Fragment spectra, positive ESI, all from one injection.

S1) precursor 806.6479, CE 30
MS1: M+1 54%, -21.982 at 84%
806.6457 [100%] [C46H89NNaO8+ precursor]
102.1273 [20%] [C6H16N+]
278.2834 [18%] [C19H36N+]
92.0108 [15%] [C3H3NNaO+]
697.5439 [8%]
483.9899 [8%]
88.9858 [8%] [C2HO4+]
465.8748 [7%]
95.0849 [5%] [C7H11+]
ID: Lipid HexCer 40:1;O2 (C46H89NO8, [M+Na]+); chains and positions are not fixed. This ion alone may not settle the call. Confidence 0.90. Retention 1310 s.

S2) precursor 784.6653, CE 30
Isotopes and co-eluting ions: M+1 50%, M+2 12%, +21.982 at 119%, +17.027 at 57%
264.2679 [100%] [C18H34N+]
282.2784 [10%] [C18H36NO+]
71.0853 [7%] [C5H11+]
57.0700 [6%] [C4H9+]
252.2678 [6%] [C17H34N+]
236.2358 [5%] [C16H30N+]
250.2546 [4%]
85.1008 [4%] [C6H13+]
643.5920 [4%]
585.5446 [4%] [C36H73O5+]
604.6062 [4%]
95.0850 [4%]
185.7956 [3%]
598.2289 [3%]
71.0064 [3%]
110.9054 [3%]
114.9926 [3%]
ID: Level 3: HexCer 18:1;O2/22:0 | C46H89NO8 | [M+H]+. Retention 1310 s.

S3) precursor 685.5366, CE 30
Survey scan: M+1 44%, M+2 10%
685.5355 [100%] [C41H74NaO6+ precursor]
431.3112 [28%] [C25H44NaO4+]
409.3274 [28%] [C23H46NaO4+]
74.0961 [20%]
92.0083 [13%]
81.0698 [12%] [C6H9+]
95.0853 [11%] [C7H11+]
547.4705 [11%] [C35H63O4+]
121.1007 [9%] [C9H13+]
99.0801 [9%] [C6H11O+]
583.4651 [8%]
85.0646 [7%] [C5H9O+]
569.4532 [7%] [C35H62NaO4+]
71.0855 [7%] [C5H11+]
69.0699 [7%] [C5H9+]
83.0856 [7%] [C6H11+]
57.0701 [6%] [C4H9+]
417.2959 [6%] [C24H42NaO4+]
561.4909 [6%]
109.1010 [6%] [C8H13+]
395.3128 [6%] [C22H44NaO4+]
149.1329 [5%] [C11H17+]
ID: Tentative composition C41H74NaO6+. Retention 1310 s.

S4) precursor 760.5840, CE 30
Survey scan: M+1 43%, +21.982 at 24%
184.0732 [100%] [C5H15NO4P+]
92.0071 [54%]
92.0132 [47%]
730.1358 [31%]
661.9839 [28%]
198.9082 [25%]
ID: Level 3: PC 34:1 | C42H82NO8P | [M+H]+. Retention 1311 s.

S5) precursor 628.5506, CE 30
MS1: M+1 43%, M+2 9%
355.2836 [100%] [C21H39O4+]
369.2985 [90%] [C22H41O4+]
262.2523 [78%] [C18H32N+]
57.0699 [67%] [C4H9+]
71.0855 [65%] [C5H11+]
383.3131 [61%]
95.0852 [56%] [C7H11+]
109.1009 [44%] [C8H13+]
81.0696 [44%] [C6H9+]
341.2677 [43%] [C20H37O4+]
537.4868 [39%] [C34H65O4+ (loss of C3H9NO2)]
85.1008 [38%] [C6H13+]
57.0336 [32%] [C3H5O+]
83.0852 [32%] [C6H11+]
97.1008 [28%] [C7H13+]
123.1163 [24%] [C9H15+]
69.0698 [24%] [C5H9+]
509.4550 [18%] [C32H61O4+]
85.0645 [18%] [C5H9O+]
67.0543 [17%] [C5H7+]
111.1166 [16%] [C8H15+]
71.0489 [14%] [C4H7O+]
ID: The ion is C37H74NO6+. Likely class: Glycerolipids. Confidence 1.00. Retention 1312 s.

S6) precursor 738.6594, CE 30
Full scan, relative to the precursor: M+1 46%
102.1272 [100%]
85.1009 [11%] [C6H13+]
74.0962 [10%]
92.0118 [5%]
92.0060 [3%]
88.1118 [2%]
ID: Precursor ion composition C45H88NO6+; no structure assigned. Retention 1312 s.

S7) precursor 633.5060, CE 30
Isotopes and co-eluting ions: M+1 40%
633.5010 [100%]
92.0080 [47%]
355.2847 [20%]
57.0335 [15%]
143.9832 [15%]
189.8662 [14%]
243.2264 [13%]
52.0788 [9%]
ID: Unknown. Retention 1312 s.

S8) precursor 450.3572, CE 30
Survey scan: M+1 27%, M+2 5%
60.0808 [100%] [C3H10N+]
149.0231 [8%] [C8H5O3+]
92.0087 [3%]
ID: The ion is C27H48NO4+. Confidence 0.97. Retention 1313 s.

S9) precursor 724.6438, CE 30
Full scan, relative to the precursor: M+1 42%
88.1118 [100%]
60.0808 [5%]
71.0855 [4%] [C5H11+]
92.0125 [2%]
ID: Level 4: C44H86NO6+. Retention 1313 s.

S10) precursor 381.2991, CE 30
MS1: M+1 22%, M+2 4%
71.0491 [100%] [C4H7O+]
381.2985 [73%] [C23H41O4+ precursor]
95.0853 [42%] [C7H11+]
81.0701 [41%] [C6H9+]
121.1017 [28%] [C9H13+]
67.0542 [28%] [C5H7+]
83.0853 [27%] [C6H11+]
69.0696 [24%] [C5H9+]
135.1167 [20%] [C10H15+]
55.0545 [19%] [C4H7+]
97.1012 [19%] [C7H13+]
93.0700 [14%] [C7H9+]
237.2220 [11%]
111.1166 [11%] [C8H15+]
57.0699 [9%] [C4H9+]
56.9919 [7%]
57.0374 [7%]
ID: The ion is C23H41O4+. May be an in-source fragment. Confidence 0.99. Retention 1313 s.

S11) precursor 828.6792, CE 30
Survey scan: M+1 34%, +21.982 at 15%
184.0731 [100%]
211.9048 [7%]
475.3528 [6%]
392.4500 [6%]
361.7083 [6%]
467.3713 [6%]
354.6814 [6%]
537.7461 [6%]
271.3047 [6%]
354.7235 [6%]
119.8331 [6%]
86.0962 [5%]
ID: Unknown. Retention 1314 s.

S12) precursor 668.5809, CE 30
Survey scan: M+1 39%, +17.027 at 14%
95.0853 [100%] [C7H11+]
397.3284 [76%]
409.3293 [68%] [C25H45O4+]
423.3452 [57%] [C26H47O4+]
81.0698 [44%] [C6H9+]
71.0852 [42%] [C5H11+]
109.1008 [41%] [C8H13+]
57.0699 [41%] [C4H9+]
535.4709 [40%] [C34H63O4+]
67.0542 [36%] [C5H7+]
83.0853 [35%] [C6H11+]
97.1008 [34%] [C7H13+]
123.1162 [33%] [C9H15+]
69.0697 [30%] [C5H9+]
99.0805 [28%] [C6H11O+]
85.1008 [21%] [C6H13+]
135.1169 [20%] [C10H15+]
121.1007 [20%] [C9H13+]
92.0125 [20%]
521.4528 [19%]
92.0066 [17%]
113.0962 [13%] [C7H13O+]
ID: The ion is C40H78NO6+. Likely class: Glycerolipids. Confidence 0.95. Retention 1317 s.

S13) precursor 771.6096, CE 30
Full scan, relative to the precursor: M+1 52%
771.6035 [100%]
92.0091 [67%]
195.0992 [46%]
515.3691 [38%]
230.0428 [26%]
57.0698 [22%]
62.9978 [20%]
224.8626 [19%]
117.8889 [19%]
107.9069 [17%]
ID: Unknown. Retention 1321 s.

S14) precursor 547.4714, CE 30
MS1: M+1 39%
81.0697 [100%] [C6H9+]
69.0698 [85%] [C5H9+]
547.4689 [77%] [C35H63O4+ precursor]
97.1008 [74%] [C7H13+]
95.0853 [72%] [C7H11+]
67.0542 [63%] [C5H7+]
121.1008 [53%] [C9H13+]
83.0853 [48%] [C6H11+]
55.0543 [47%] [C4H7+]
135.1168 [45%] [C10H15+]
79.0537 [29%] [C6H7+]
109.1007 [29%] [C8H13+]
107.0852 [28%] [C8H11+]
57.0698 [24%] [C4H9+]
93.0700 [20%] [C7H9+]
123.1162 [17%] [C9H15+]
92.0112 [17%]
407.4761 [17%]
298.9713 [16%]
237.2192 [16%]
71.0810 [15%]
137.1322 [15%] [C10H17+]
ID: The ion is C35H63O4+. Likely class: Glycerolipids. Confidence 0.99. Retention 1322 s.

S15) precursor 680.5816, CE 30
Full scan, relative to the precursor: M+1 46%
88.1118 [100%]
381.2985 [13%] [C23H41O4+]
409.3300 [8%] [C25H45O4+]
71.0489 [7%] [C4H7O+]
95.0853 [7%] [C7H11+]
81.0696 [6%] [C6H9+]
407.3146 [5%] [C25H43O4+]
575.5031 [5%] [C37H67O4+]
383.3146 [5%] [C23H43O4+]
83.0852 [5%] [C6H11+]
310.3094 [4%] [C20H40NO+]
69.0696 [4%] [C5H9+]
135.1161 [4%]
109.1008 [4%]
395.3158 [4%]
67.0542 [4%]
121.1004 [4%]
97.1008 [3%]
57.0699 [3%]
71.0854 [2%]
327.3371 [2%]
57.0335 [2%]
ID: The ion is C41H78NO6+. Likely class: Glycerolipids. Confidence 0.95. Retention 1322 s.

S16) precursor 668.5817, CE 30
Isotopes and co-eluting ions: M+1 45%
397.3293 [100%] [C24H45O4+]
395.3155 [73%] [C24H43O4+]
57.0699 [64%] [C4H9+]
95.0853 [57%] [C7H11+]
81.0697 [44%] [C6H9+]
409.3306 [44%] [C25H45O4+]
549.4861 [44%] [C35H65O4+]
85.0646 [37%] [C5H9O+]
83.0852 [34%] [C6H11+]
109.1010 [33%] [C8H13+]
71.0855 [30%] [C5H11+]
69.0697 [30%] [C5H9+]
97.1008 [26%] [C7H13+]
381.2982 [26%] [C23H41O4+]
85.1008 [23%] [C6H13+]
535.4688 [21%]
67.0542 [21%] [C5H7+]
135.1160 [20%] [C10H15+]
423.3437 [18%]
99.0804 [18%] [C6H11O+]
123.1162 [17%] [C9H15+]
121.1006 [17%] [C9H13+]
ID: triacylglycerol; TG 37:1; C40H74O6; [M+NH4]+. Retention 1323 s.

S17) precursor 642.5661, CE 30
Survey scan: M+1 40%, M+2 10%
369.2986 [100%] [C22H41O4+]
383.3142 [76%] [C23H43O4+]
95.0853 [62%] [C7H11+]
57.0700 [60%] [C4H9+]
397.3304 [52%] [C24H45O4+]
355.2829 [50%] [C21H39O4+]
109.1012 [43%] [C8H13+]
71.0854 [40%] [C5H11+]
81.0698 [30%] [C6H9+]
85.1010 [30%] [C6H13+]
523.4709 [28%] [C33H63O4+]
83.0854 [27%] [C6H11+]
97.1010 [25%] [C7H13+]
71.0489 [22%] [C4H7O+]
85.0648 [20%] [C5H9O+]
69.0701 [18%] [C5H9+]
123.1172 [18%] [C9H15+]
551.5007 [17%] [C35H67O4+ (loss of C3H9NO2)]
537.4880 [17%] [C34H65O4+]
111.1168 [15%] [C8H15+]
92.0083 [14%]
67.0542 [11%] [C5H7+]
ID: Level 3: TG 35:0 | C38H72O6 | [M+NH4]+. Retention 1324 s.

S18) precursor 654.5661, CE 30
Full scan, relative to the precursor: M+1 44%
381.2986 [100%] [C23H41O4+]
383.3130 [70%]
95.0853 [39%] [C7H11+]
355.2834 [38%] [C21H39O4+]
81.0695 [36%] [C6H9+]
57.0699 [31%] [C4H9+]
83.0853 [29%] [C6H11+]
109.1006 [29%] [C8H13+]
71.0854 [27%] [C5H11+]
367.2841 [25%] [C22H39O4+]
69.0696 [25%] [C5H9+]
71.0490 [23%] [C4H7O+]
85.1009 [22%] [C6H13+]
121.1005 [22%] [C9H13+]
97.1006 [20%] [C7H13+]
57.0336 [20%] [C3H5O+]
67.0542 [20%] [C5H7+]
369.2982 [19%] [C22H41O4+]
135.1160 [19%] [C10H15+]
549.4870 [17%] [C35H65O4+]
123.1166 [17%] [C9H15+]
563.5008 [17%] [C36H67O4+ (loss of C3H9NO2)]
ID: C39H76NO6+; most likely C39H72O6 as [M+NH4]+. No structure assigned. Likely class: Glycerolipids. Confidence 0.95. Retention 1325 s.

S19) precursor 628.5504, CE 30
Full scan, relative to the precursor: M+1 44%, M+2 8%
355.2840 [100%] [C21H39O4+]
71.0853 [25%] [C5H11+]
57.0700 [23%] [C4H9+]
95.0854 [22%] [C7H11+]
85.1008 [17%] [C6H13+]
369.2968 [16%]
239.2365 [13%] [C16H31O+]
81.0696 [13%] [C6H9+]
109.1007 [12%] [C8H13+]
83.0853 [11%] [C6H11+]
551.5005 [10%] [C35H67O4+ (loss of C2H7NO2)]
97.1008 [9%] [C7H13+]
537.4882 [9%] [C34H65O4+ (loss of C3H9NO2)]
123.1163 [8%] [C9H15+]
57.0336 [7%] [C3H5O+]
69.0697 [6%] [C5H9+]
67.0544 [6%] [C5H7+]
383.3129 [3%]
137.1317 [3%]
341.2691 [3%]
111.1162 [3%]
225.2198 [2%]
ID: C37H74NO6+; most likely C37H70O6 as [M+NH4]+. No structure assigned. Likely class: Glycerolipids. Confidence 0.95. Retention 1325 s.

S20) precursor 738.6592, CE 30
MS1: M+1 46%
88.1119 [100%]
102.1277 [9%]
71.0856 [5%] [C5H11+]
92.0096 [4%]
ID: The ion is best explained as C45H88NO6+. Retention 1326 s.

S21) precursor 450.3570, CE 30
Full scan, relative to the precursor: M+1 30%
60.0808 [100%] [C3H10N+]
149.0230 [8%] [C8H5O3+]
92.0092 [6%]
ID: The ion is C27H48NO4+. Confidence 0.97. Retention 1327 s.

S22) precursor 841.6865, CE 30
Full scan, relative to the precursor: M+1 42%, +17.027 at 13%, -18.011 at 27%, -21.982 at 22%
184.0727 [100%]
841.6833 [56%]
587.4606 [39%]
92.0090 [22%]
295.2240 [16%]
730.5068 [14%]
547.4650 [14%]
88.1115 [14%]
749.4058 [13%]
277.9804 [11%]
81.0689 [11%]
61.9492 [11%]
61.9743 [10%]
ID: No annotation. Retention 1327 s.

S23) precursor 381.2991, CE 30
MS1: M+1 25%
71.0490 [100%] [C4H7O+]
381.2981 [54%] [C23H41O4+ precursor]
69.0698 [37%] [C5H9+]
95.0854 [33%] [C7H11+]
97.1010 [33%] [C7H13+]
81.0696 [32%] [C6H9+]
83.0852 [27%] [C6H11+]
67.0542 [24%] [C5H7+]
121.1012 [23%] [C9H13+]
135.1168 [18%] [C10H15+]
237.2216 [17%] [C16H29O+]
103.1146 [15%]
ID: The ion is C23H41O4+. May be an in-source fragment. Confidence 0.99. Retention 1327 s.

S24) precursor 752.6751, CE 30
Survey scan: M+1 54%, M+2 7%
102.1273 [100%]
85.1009 [7%] [C6H13+]
74.0962 [3%]
ID: The ion is best explained as C46H90NO6+. Retention 1328 s.

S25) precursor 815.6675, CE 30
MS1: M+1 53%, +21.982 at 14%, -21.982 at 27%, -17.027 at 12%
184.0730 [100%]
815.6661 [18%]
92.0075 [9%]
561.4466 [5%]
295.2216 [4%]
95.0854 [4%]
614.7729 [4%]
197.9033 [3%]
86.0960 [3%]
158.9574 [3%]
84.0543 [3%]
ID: Unassigned. Retention 1329 s.

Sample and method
Sample origin: Mus musculus
Instrument: Thermo Q Exactive Orbitrap
Treatment: branched-chain fatty acid mix (iso-FA 16:0, iso-FA 17:0, anteiso-FA 17:0)
Dose: 100 uM
Strain: 3T3-L1
Material: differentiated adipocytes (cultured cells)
Genotype: wild type
Time: 96 h
Title: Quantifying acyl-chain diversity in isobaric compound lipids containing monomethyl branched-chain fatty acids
